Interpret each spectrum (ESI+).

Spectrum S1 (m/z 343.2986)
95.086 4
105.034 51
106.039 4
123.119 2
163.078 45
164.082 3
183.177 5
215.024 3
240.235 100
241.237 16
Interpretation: Fragment formulas: 240.235 C15H30NO+, 163.078 C10H11O2+, 105.034 C7H5O+. Composition C19H39N2O3+; not identified further. Class: Carboxylic acids and derivatives. RT = 5.2 min

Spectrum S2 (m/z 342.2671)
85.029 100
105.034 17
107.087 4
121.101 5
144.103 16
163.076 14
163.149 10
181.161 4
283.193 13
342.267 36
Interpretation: Fragment formulas: 105.034 C7H5O+, 85.029 C4H5O2+. Level 3: CAR 12:1 | C19H35NO4 | [M+H]+. RT = 5.3 min

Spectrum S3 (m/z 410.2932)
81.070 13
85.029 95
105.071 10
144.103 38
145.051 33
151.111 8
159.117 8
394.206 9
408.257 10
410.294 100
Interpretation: Main product ions: 145.051 C6H9O4+, 144.103 C7H14NO2+, 85.029 C4H5O2+, 81.070 C6H9+. CAR 16:3;O, C23H39NO5, [M+H]+; acylcarnitine by its class-specific fragments. The places of the oxygens and of any double bond are not determined. RT = 5.5 min

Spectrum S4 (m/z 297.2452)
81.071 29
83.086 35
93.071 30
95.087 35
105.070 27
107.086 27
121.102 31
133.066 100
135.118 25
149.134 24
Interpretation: Main product ions: 133.066 C9H9O+, 83.086 C6H11+. Tentative composition C18H33O3+. RT = 5.5 min

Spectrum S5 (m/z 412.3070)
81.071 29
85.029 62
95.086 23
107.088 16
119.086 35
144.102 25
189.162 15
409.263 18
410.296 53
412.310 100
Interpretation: Main product ions: 119.086 C9H11+, 85.029 C4H5O2+. acylcarnitine; CAR 16:2;O; C23H41NO5; [M+H]+. The places of the oxygens and of any double bond are not determined. RT = 5.6 min

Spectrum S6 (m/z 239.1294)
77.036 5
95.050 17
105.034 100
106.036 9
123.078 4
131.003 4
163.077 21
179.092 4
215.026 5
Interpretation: Fragments: 163.077 C10H11O2+, 105.034 C7H5O+, 95.050 C6H7O+. C13H19O4+; most likely C13H18O4 as [M+H]+. No structure assigned. Class: Benzene and substituted derivatives. RT = 5.6 min.
Ranked candidates for C13H18O4 [M+H]+: 12% 1-(2-hydroxypropoxy)propan-2-yl benzoate, CC(O)COCC(C)OC(=O)c1ccccc1; 9% 3-(3-hydroxypropoxy)propyl benzoate, O=C(OCCCOCCCO)c1ccccc1; 8% 2-(2-hydroxypropoxy)propyl benzoate, CC(O)COC(C)COC(=O)c1ccccc1; 5% 1-(1-hydroxypropan-2-yloxy)propan-2-yl benzoate, CC(CO)OCC(C)OC(=O)c1ccccc1; 4% 2-(1-hydroxypropan-2-yloxy)propyl benzoate, CC(CO)OC(C)COC(=O)c1ccccc1; 62% not listed

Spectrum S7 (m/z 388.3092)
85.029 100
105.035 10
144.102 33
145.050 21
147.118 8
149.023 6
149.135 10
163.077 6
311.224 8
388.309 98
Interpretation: Fragment formulas: 311.224 C18H31O4+, 149.135 C11H17+, 145.050 C6H9O4+, 144.102 C7H14NO2+, 105.035 C7H5O+, 85.029 C4H5O2+. Fragments are those of a acylcarnitine. Mass fits CAR 14:0;O, C21H41NO5, as [M+H]+. Only the carbons, unsaturation and extra oxygens of the chain are known. RT = 5.6 min

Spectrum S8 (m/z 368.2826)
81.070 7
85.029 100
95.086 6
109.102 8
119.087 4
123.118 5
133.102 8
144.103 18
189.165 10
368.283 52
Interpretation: Peaks explained: 144.103 C7H14NO2+, 85.029 C4H5O2+. [M+H]+ of CAR 14:2, C21H37NO4 (rule-based lipid annotation). Double-bond position and branching are not determined. RT = 5.6 min

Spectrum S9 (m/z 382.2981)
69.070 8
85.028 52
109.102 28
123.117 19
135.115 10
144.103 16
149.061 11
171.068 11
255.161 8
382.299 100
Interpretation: Assigned ions: 123.117 C9H15+, 109.102 C8H13+, 85.028 C4H5O2+. Composition C22H40NO4+; not identified further. RT = 5.7 min

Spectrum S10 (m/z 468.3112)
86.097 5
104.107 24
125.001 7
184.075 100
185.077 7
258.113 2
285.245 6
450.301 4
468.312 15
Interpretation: Peaks explained: 285.245 C17H33O3+, 184.075 C5H15NO4P+, 125.001 C2H6O4P+, 104.107 C5H14NO+. [M+H]+ of LPC 14:0, C22H46NO7P (rule-based lipid annotation). The spectrum gives chain length, not branching or attachment site. RT = 5.9 min

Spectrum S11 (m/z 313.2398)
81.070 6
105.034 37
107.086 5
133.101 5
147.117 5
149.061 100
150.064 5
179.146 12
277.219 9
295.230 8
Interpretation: Assigned ions: 277.219 C18H29O2+, 179.146 C12H19O+, 149.061 C9H9O2+, 105.034 C7H5O+. C18H33O4+; most likely C18H32O4 as [M+H]+. No structure assigned. RT = 5.9 min

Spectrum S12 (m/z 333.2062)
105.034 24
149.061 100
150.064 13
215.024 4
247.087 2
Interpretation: Composition C18H30NaO4+; not identified further. Another ion of the same compound would help confirm this. RT = 6.0 min

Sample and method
Species: Homo sapiens
MS platform: maXis
Preparation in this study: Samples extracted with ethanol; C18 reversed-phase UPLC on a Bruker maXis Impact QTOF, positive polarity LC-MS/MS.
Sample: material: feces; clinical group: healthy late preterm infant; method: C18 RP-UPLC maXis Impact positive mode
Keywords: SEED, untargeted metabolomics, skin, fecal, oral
